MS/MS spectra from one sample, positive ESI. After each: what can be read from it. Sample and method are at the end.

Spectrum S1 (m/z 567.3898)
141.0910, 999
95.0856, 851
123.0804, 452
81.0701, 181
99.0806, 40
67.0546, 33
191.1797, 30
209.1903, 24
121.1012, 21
Composition C32H55O8+; not identified further. Confidence 0.95. RT 535 s.
Annotated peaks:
- m/z 81.0701 C6H9+
- m/z 95.0856 C7H11+
- m/z 99.0806 C6H11O+
- m/z 123.0804 C8H11O+
- m/z 141.0910 C8H13O2+

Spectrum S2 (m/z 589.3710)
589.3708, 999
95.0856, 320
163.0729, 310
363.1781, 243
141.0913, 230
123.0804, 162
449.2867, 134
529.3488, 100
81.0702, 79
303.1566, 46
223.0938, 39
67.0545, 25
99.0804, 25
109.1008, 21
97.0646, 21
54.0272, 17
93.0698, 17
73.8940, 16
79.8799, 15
C32H54NaO8+; most likely C32H54O8 as [M+Na]+. No structure assigned. Confidence 0.98. RT 537 s.
Annotated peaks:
- m/z 67.0545 C5H7+
- m/z 81.0702 C6H9+
- m/z 93.0698 C7H9+
- m/z 95.0856 C7H11+
- m/z 97.0646 C6H9O+
- m/z 99.0804 C6H11O+
- m/z 109.1008 C8H13+
- m/z 123.0804 C8H11O+
- m/z 141.0913 C8H13O2+
- m/z 163.0729 C8H12NaO2+
- m/z 223.0938 C10H16NaO4+
- m/z 303.1566 C16H24NaO4+
- m/z 363.1781 C18H28NaO6+
- m/z 449.2867 C24H42NaO6+
- m/z 529.3488 C30H50NaO6+
- m/z 589.3708 C32H54NaO8+ precursor

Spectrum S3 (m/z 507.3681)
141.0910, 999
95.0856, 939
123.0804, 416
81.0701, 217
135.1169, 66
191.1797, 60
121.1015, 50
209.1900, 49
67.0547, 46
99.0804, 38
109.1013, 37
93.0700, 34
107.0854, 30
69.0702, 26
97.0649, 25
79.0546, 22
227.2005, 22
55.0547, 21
Composition C30H51O6+; not identified further. Confidence 0.98. RT 537 s.
Annotated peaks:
- m/z 67.0547 C5H7+
- m/z 81.0701 C6H9+
- m/z 95.0856 C7H11+
- m/z 123.0804 C8H11O+
- m/z 135.1169 C10H15+
- m/z 141.0910 C8H13O2+
- m/z 191.1797 C14H23+
- m/z 209.1900 C14H25O+

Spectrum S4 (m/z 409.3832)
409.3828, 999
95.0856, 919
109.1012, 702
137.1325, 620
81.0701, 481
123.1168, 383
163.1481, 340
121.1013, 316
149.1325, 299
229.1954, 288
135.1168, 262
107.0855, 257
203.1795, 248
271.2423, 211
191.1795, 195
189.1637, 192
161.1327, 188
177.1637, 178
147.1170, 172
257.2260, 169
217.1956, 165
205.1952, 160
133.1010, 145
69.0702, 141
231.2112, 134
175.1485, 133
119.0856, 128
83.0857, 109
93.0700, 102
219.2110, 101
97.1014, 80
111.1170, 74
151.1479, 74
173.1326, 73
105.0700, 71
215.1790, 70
Composition C30H49+; not identified further. Confidence 1.00. RT 538 s.
Annotated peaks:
- m/z 69.0702 C5H9+
- m/z 81.0701 C6H9+
- m/z 83.0857 C6H11+
- m/z 93.0700 C7H9+
- m/z 95.0856 C7H11+
- m/z 97.1014 C7H13+
- m/z 105.0700 C8H9+
- m/z 107.0855 C8H11+
- m/z 109.1012 C8H13+
- m/z 111.1170 C8H15+
- m/z 119.0856 C9H11+
- m/z 123.1168 C9H15+
- m/z 133.1010 C10H13+
- m/z 135.1168 C10H15+
- m/z 137.1325 C10H17+
- m/z 147.1170 C11H15+
- m/z 149.1325 C11H17+
- m/z 151.1479 C11H19+
- m/z 161.1327 C12H17+
- m/z 163.1481 C12H19+
- m/z 173.1326 C13H17+
- m/z 175.1485 C13H19+
- m/z 177.1637 C13H21+
- m/z 189.1637 C14H21+
- m/z 191.1795 C14H23+
- m/z 203.1795 C15H23+
- m/z 205.1952 C15H25+
- m/z 215.1790 C16H23+
- m/z 217.1956 C16H25+
- m/z 219.2110 C16H27+
- m/z 229.1954 C17H25+
- m/z 231.2112 C17H27+
- m/z 257.2260 C19H29+
- m/z 271.2423 C20H31+
- m/z 409.3828 C30H49+ precursor

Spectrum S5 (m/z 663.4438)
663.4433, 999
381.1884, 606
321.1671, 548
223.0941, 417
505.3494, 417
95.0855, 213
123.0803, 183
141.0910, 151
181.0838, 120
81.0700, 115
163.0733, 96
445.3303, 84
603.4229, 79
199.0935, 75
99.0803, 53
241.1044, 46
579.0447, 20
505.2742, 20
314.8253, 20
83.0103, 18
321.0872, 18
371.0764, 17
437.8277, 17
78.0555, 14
C36H64NaO9+; most likely C36H64O9 as [M+Na]+. No structure assigned. Confidence 0.98. RT 549 s.
Annotated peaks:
- m/z 81.0700 C6H9+
- m/z 95.0855 C7H11+
- m/z 99.0803 C6H11O+
- m/z 123.0803 C8H11O+
- m/z 141.0910 C8H13O2+
- m/z 163.0733 C8H12NaO2+
- m/z 181.0838 C8H14NaO3+
- m/z 199.0935 C8H16NaO4+
- m/z 223.0941 C10H16NaO4+
- m/z 241.1044 C10H18NaO5+
- m/z 321.1671 C16H26NaO5+
- m/z 381.1884 C18H30NaO7+
- m/z 505.3494 C28H50NaO6+
- m/z 603.4229 C34H60NaO7+
- m/z 663.4433 C36H64NaO9+ precursor

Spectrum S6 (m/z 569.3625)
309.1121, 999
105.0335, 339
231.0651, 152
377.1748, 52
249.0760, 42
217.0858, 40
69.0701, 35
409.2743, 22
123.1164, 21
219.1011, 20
Composition C38H49O4+; not identified further. Confidence 0.99. RT 553 s.
Annotated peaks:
- m/z 105.0335 C7H5O+
- m/z 231.0651 C13H11O4+
- m/z 309.1121 C19H17O4+
- m/z 377.1748 C24H25O4+

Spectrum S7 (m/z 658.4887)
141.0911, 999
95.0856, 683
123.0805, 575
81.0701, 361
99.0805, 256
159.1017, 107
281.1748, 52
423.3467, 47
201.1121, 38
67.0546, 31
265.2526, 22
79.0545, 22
C36H68NO9+; most likely C36H64O9 as [M+NH4]+. No structure assigned. Another ion of the same compound would help confirm this. Confidence 0.90. RT 554 s.
Annotated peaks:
- m/z 81.0701 C6H9+
- m/z 95.0856 C7H11+
- m/z 99.0805 C6H11O+
- m/z 123.0805 C8H11O+
- m/z 141.0911 C8H13O2+
- m/z 159.1017 C8H15O3+
- m/z 281.1748 C16H25O4+
- m/z 423.3467 C26H47O4+

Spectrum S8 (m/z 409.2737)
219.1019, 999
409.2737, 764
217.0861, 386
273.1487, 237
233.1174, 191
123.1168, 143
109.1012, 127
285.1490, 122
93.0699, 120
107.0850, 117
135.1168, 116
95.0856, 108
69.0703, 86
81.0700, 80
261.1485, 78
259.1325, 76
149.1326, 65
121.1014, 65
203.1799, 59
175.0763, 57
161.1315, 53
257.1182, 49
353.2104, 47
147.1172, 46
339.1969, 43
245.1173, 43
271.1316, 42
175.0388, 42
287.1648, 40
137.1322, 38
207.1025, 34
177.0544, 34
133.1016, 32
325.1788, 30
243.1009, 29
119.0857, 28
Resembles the [M+H-H2O]+ spectrum of 4-hydroxy-3-[(2E,6E)-4-hydroxy-3,7,11-trimethyldodeca-2,6,10-trienyl]benzoic acid (CC(C)=CCCC(C)=CCC(O)C(C)=CCc1cc(C(=O)O)ccc1O, m/z 341.2111); the precursor differs by +C5H8. That gives C27H37O3+. The link is tentative. RT 554 s.
Annotated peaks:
- m/z 69.0703 C5H9+
- m/z 81.0700 C6H9+
- m/z 93.0699 C7H9+
- m/z 95.0856 C7H11+
- m/z 107.0850 C8H11+
- m/z 109.1012 C8H13+
- m/z 119.0857 C9H11+
- m/z 123.1168 C9H15+
- m/z 133.1016 C10H13+
- m/z 135.1168 C10H15+
- m/z 137.1322 C10H17+
- m/z 147.1172 C11H15+
- m/z 149.1326 C11H17+
- m/z 161.1315 C12H17+
- m/z 177.0544 C10H9O3+
- m/z 203.1799 C15H23+
- m/z 217.0861 C13H13O3+
- m/z 219.1019 C13H15O3+
- m/z 233.1174 C14H17O3+
- m/z 245.1173 C15H17O3+
- m/z 257.1182 C16H17O3+
- m/z 259.1325 C16H19O3+
- m/z 261.1485 C16H21O3+
- m/z 285.1490 C18H21O3+
- m/z 325.1788 C21H25O3+
- m/z 353.2104 C23H29O3+
- m/z 409.2737 C27H37O3+ precursor

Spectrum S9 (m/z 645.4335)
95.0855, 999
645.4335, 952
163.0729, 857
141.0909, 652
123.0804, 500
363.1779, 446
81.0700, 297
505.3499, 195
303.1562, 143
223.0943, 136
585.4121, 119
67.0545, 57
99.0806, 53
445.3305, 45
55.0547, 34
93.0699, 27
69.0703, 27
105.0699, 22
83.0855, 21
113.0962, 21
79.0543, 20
C36H62NaO8+; most likely C36H62O8 as [M+Na]+. No structure assigned. Confidence 0.98. RT 572 s.
Annotated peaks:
- m/z 67.0545 C5H7+
- m/z 81.0700 C6H9+
- m/z 95.0855 C7H11+
- m/z 99.0806 C6H11O+
- m/z 123.0804 C8H11O+
- m/z 141.0909 C8H13O2+
- m/z 163.0729 C8H12NaO2+
- m/z 223.0943 C10H16NaO4+
- m/z 303.1562 C16H24NaO4+
- m/z 363.1779 C18H28NaO6+
- m/z 445.3305 C28H45O4+
- m/z 505.3499 C28H50NaO6+
- m/z 585.4121 C34H58NaO6+
- m/z 645.4335 C36H62NaO8+ precursor

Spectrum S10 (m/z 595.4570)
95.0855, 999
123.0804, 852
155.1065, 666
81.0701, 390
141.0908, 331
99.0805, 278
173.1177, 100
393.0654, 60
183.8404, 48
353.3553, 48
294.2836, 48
Formula only (level 4): C35H62O7, [M+H]+. RT 573 s.
Annotated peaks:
- m/z 81.0701 C6H9+
- m/z 95.0855 C7H11+
- m/z 99.0805 C6H11O+
- m/z 123.0804 C8H11O+
- m/z 141.0908 C8H13O2+
- m/z 155.1065 C9H15O2+
- m/z 173.1177 C9H17O3+

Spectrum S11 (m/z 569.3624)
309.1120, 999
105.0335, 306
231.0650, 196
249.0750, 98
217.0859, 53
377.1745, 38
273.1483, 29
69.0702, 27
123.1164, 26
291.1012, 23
Composition C38H49O4+; not identified further. Confidence 0.99. RT 576 s.
Annotated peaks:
- m/z 105.0335 C7H5O+
- m/z 217.0859 C13H13O3+
- m/z 231.0650 C13H11O4+
- m/z 309.1120 C19H17O4+

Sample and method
Source given for the study: environmental samples
MS platform: Q Exactive
Study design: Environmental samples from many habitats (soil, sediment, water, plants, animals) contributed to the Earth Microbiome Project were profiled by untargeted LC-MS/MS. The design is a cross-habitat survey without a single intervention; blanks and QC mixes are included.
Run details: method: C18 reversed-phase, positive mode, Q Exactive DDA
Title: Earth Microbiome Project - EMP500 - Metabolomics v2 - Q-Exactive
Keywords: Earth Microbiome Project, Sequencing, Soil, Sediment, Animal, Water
